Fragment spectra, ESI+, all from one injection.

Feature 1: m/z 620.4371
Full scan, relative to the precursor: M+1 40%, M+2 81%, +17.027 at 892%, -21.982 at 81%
89.0595:340[C4H9O2+] 121.0648:155[C8H9O+] 133.0857:453[C6H13O3+] 162.9846:130 233.1892:288[C16H25O+] 277.2160:259[C18H29O2+] 290.7327:134 375.7860:134 510.7739:147 566.5033:134 603.4106:452[C32H59O10+] 620.4385:999[C32H62NO10+ precursor]
Interpretation: Likely formula C32H58O10 ([M+NH4]+, ion C32H62NO10+). It comes off at 0.4 min. Energy setting: 35.
Possible structures for C32H58O10 [M+NH4]+ (probability): Igepal CA, CC(C)(C)CC(C)(C)c1ccc(OCCOCCOCCOCCOCCOCCOCCOCCOCCO)cc1 35%; CCCCCCCCc1ccc(OCCOCCOCCOCCOCCOCCOCCOCCOCCO)cc1 17%; CCCCCCCCc1ccccc1OCCOCCOCCOCCOCCOCCOCCOCCOCCO 3%; other 45%

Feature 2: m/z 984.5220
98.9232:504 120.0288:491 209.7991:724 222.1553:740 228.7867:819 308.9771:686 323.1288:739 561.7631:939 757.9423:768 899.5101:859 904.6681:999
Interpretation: Unassigned. It comes off at 0.5 min. Energy setting: 35.

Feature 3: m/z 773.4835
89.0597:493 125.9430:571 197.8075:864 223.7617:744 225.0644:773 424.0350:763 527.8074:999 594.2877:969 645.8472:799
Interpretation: Not annotated. It comes off at 0.5 min. Energy setting: 35.

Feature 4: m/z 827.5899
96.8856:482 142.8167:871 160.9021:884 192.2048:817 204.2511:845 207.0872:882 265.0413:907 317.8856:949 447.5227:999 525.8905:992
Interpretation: No confident match or formula. It comes off at 0.9 min. Energy setting: 35.

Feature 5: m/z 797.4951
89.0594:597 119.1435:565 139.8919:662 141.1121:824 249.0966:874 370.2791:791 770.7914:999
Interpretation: No annotation. It comes off at 0.4 min. Energy setting: 35.

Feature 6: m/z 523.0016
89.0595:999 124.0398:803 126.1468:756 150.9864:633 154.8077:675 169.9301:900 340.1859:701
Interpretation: Unknown. It comes off at 1.0 min. Energy setting: 35.

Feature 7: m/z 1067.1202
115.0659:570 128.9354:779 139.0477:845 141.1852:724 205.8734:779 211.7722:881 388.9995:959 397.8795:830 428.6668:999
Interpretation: Unknown. It comes off at 0.7 min. Energy setting: 35.

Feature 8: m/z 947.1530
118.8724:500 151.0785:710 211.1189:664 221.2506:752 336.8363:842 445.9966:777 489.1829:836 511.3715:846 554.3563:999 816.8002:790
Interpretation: Unassigned. It comes off at 0.9 min. Energy setting: 35.

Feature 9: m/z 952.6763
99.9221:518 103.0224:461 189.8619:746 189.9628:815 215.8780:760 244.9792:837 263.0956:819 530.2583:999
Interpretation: No annotation. It comes off at 0.7 min. Energy setting: 35.

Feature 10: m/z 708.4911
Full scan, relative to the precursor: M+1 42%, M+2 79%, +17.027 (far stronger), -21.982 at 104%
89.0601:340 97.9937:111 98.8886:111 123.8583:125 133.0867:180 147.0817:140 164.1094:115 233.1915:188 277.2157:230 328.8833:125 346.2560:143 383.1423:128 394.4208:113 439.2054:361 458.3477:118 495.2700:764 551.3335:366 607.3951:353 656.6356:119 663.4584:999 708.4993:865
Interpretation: Unassigned. It comes off at 1.0 min. Energy setting: 35.

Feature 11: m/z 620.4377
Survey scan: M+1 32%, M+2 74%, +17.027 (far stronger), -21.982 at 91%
78.9367:135 82.8696:147 89.0596:241[C4H9O2+] 121.0648:223[C8H9O+] 133.0858:311[C6H13O3+] 233.1898:338[C16H25O+] 277.2150:167[C18H29O2+] 357.1962:160 396.0451:142 491.2835:225[C24H43O10+] 583.2078:146 603.4105:658[C32H59O10+] 620.4390:999[C32H62NO10+ precursor]
Interpretation: Likely formula C32H58O10 ([M+NH4]+, ion C32H62NO10+). It comes off at 0.3 min. Energy setting: 35.
Possible structures for C32H58O10 [M+NH4]+ (probability): Igepal CA, CC(C)(C)CC(C)(C)c1ccc(OCCOCCOCCOCCOCCOCCOCCOCCOCCO)cc1 35%; CCCCCCCCc1ccc(OCCOCCOCCOCCOCCOCCOCCOCCOCCO)cc1 17%; CCCCCCCCc1ccccc1OCCOCCOCCOCCOCCOCCOCCOCCOCCO 3%; other 45%

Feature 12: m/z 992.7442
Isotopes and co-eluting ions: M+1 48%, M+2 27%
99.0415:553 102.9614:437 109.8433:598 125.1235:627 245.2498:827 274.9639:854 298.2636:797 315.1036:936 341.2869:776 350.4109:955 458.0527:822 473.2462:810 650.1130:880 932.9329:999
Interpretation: No annotation. It comes off at 0.3 min. Energy setting: 35.

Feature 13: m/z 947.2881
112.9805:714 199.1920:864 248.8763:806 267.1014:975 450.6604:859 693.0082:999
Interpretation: Not annotated. It comes off at 0.9 min. Energy setting: 35.

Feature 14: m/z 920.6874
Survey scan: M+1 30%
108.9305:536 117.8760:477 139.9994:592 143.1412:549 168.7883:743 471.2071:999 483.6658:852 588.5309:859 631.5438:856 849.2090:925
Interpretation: Unassigned. It comes off at 0.8 min. Energy setting: 35.

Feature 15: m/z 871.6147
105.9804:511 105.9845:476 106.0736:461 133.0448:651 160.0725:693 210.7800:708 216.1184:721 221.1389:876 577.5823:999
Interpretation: Unassigned. It comes off at 0.9 min. Energy setting: 35.

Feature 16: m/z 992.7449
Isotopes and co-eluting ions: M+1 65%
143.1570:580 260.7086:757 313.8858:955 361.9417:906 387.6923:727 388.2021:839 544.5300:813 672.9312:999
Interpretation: Unknown. It comes off at 0.4 min. Energy setting: 35.

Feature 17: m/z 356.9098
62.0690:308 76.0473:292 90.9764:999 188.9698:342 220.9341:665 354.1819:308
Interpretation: Not annotated. It comes off at 0.5 min. Energy setting: 35.

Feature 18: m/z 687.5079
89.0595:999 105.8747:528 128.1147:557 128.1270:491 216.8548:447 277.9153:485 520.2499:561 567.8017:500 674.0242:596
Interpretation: Unassigned. It comes off at 0.9 min. Energy setting: 35.

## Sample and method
Sample origin: Homo sapiens
Instrument: Obitrap ID-X Tribrid
Material: tibial bone
Time: 2-10 days (fresh, pre-placement)
Method: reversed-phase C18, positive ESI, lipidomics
Decomposition stage: Fresh
Clinical group: deceased body donor
Project: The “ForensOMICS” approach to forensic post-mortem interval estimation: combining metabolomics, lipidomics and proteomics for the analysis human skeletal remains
